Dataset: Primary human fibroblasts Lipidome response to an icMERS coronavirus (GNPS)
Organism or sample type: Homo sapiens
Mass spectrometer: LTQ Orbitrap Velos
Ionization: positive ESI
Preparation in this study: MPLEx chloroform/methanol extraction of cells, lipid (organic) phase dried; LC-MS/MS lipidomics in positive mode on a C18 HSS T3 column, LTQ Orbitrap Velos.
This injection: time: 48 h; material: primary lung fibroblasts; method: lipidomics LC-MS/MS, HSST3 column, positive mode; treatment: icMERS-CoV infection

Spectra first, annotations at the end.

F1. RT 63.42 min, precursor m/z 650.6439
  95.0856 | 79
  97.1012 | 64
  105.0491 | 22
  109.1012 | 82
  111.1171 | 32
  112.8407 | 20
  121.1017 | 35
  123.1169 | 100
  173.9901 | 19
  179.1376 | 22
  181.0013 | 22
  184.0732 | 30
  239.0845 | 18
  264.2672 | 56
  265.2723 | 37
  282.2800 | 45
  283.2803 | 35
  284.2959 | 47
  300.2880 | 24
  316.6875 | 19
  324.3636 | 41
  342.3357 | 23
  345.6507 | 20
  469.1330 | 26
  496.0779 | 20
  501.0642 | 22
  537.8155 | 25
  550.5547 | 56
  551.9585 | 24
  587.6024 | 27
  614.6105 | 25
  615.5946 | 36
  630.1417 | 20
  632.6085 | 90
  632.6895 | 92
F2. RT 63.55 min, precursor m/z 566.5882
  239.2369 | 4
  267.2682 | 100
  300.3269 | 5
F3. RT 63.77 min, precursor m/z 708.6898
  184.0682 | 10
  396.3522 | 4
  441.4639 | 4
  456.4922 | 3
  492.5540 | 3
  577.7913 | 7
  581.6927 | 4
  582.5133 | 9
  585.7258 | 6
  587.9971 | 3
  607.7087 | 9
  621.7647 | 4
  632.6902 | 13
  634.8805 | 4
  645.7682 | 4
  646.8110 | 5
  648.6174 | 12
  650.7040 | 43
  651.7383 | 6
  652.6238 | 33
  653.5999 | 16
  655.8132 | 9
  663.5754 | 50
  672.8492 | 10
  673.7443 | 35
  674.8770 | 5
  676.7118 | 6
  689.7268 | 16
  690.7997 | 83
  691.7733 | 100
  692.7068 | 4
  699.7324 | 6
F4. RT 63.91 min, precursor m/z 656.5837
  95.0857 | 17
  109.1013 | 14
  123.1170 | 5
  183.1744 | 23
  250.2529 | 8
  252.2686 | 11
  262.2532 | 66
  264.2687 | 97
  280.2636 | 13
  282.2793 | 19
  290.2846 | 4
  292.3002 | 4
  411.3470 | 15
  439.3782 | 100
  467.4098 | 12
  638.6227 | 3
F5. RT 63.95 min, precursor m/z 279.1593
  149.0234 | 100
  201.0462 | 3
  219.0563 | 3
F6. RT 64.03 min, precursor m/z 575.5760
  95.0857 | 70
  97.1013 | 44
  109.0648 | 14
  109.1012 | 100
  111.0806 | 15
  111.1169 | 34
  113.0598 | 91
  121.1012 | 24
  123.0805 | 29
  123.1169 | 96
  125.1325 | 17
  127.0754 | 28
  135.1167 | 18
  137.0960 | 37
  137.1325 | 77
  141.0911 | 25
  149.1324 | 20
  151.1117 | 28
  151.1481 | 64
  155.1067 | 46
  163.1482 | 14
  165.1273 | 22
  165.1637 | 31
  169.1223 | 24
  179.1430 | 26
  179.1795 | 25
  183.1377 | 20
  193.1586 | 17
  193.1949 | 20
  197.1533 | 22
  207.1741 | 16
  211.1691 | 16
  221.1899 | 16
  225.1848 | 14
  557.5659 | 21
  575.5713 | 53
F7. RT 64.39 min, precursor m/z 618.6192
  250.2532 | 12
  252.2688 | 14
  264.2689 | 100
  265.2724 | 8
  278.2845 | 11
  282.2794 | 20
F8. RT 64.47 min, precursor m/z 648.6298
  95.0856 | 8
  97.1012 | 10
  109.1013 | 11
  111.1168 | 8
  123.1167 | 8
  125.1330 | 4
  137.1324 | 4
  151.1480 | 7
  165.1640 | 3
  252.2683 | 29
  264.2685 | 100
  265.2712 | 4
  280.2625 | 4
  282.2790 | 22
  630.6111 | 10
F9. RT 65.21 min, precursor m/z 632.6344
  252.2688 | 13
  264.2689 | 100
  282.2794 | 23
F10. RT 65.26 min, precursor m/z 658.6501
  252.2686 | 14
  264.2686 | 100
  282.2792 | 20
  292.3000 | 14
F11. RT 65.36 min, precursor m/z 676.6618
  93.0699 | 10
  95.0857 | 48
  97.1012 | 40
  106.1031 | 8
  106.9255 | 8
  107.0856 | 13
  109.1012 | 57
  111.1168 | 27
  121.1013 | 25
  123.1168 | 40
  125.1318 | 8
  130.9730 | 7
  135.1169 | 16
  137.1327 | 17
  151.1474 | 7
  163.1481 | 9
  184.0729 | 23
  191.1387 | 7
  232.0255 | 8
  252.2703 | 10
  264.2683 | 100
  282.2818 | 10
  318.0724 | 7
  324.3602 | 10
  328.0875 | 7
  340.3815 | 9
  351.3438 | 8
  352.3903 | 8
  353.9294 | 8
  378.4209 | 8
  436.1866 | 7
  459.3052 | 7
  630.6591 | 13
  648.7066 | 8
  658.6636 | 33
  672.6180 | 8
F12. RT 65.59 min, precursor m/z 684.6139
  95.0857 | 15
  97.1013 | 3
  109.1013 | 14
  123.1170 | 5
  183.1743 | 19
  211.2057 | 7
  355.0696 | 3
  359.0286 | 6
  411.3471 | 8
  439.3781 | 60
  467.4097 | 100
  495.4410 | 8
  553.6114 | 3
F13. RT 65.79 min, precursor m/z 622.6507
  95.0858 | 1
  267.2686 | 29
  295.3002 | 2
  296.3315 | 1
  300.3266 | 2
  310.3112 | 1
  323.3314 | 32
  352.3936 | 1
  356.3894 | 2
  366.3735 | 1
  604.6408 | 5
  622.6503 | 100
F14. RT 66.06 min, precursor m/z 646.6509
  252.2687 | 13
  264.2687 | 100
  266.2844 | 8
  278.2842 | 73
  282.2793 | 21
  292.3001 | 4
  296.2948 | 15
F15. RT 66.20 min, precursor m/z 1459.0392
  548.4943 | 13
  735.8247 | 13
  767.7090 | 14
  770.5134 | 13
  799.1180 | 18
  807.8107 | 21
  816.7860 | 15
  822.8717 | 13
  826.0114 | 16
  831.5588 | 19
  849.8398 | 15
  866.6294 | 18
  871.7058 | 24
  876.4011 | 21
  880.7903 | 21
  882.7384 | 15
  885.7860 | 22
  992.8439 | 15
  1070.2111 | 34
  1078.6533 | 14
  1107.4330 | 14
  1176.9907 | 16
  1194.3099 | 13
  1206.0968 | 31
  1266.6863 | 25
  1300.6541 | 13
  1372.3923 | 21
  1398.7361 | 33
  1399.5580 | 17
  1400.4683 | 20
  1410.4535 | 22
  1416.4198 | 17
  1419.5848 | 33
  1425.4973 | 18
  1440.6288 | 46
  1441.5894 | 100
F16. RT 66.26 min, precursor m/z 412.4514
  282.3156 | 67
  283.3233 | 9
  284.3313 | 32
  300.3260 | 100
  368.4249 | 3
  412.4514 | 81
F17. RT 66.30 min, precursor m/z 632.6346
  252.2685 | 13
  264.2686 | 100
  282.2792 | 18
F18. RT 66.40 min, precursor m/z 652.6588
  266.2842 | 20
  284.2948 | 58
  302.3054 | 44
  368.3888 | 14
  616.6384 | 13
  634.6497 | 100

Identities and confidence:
F1 (650.6439): [M+H]+ of Cer 18:1;O2/24:0, C42H83NO3 (rule-based lipid annotation).
F2 (566.5882): Fragments: 300.3269 C19H42NO+, 267.2682 C18H35O+. Ion formula C37H76NO2+; adduct and structure open. Estimated probability 0.96.
F3 (708.6898): No confident match or formula.
F4 (656.5837): Ion formula C39H78NO6+; adduct and structure open. Class: Glycerolipids. Estimated probability 1.00.
F5 (279.1593): Level 3: C16H22O4 | [M+H]+ | Dibutyl phthalate or isomer | CCCCOC(=O)c1ccccc1C(=O)OCCCC. Compound class: Benzene and substituted derivatives.
F6 (575.5760): Ion formula probably C39H75O2+.
F7 (618.6192): Fragment formulas: 282.2794 C18H36NO+, 264.2689 C18H34N+, 252.2688 C17H34N+, 250.2532 C17H32N+. Lipid: Cer 18:1;O2/23:0 (C41H81NO3, [M+H-H2O]+).
F8 (648.6298): Cer 18:1;O2/24:1, C42H81NO3, [M+H]+; ceramide by its class-specific fragments.
F9 (632.6344): Level 3: Cer 18:1;O2/24:0 | C42H83NO3 | [M+H-H2O]+.
F10 (658.6501): Fragments are those of a ceramide. Mass fits Cer 18:1;O2/26:1, C44H85NO3, as [M+H-H2O]+.
F11 (676.6618): Lipid: Cer 18:1;O2/26:1 (C44H85NO3, [M+H]+).
F12 (684.6139): [M+NH4]+ of TG 38:0, C41H78O6 (rule-based lipid annotation). Only the total of carbons and double bonds is known.
F13 (622.6507): Ion formula probably C41H84NO2+.
F14 (646.6509): Lipid: Cer 43:1;O2 (C43H85NO3, [M+H-H2O]+).
F15 (1459.0392): Unknown.
F16 (412.4514): Likely formula C27H58NO ([M]+, ion C27H58NO+). Class: Organonitrogen compounds.
F17 (632.6346): Lipid: Cer 18:1;O2/24:0 (C42H83NO3, [M+H-H2O]+).
F18 (652.6588): Cer 42:0;O2, C42H85NO3, [M+H]+ (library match). Compound class: ceramide.
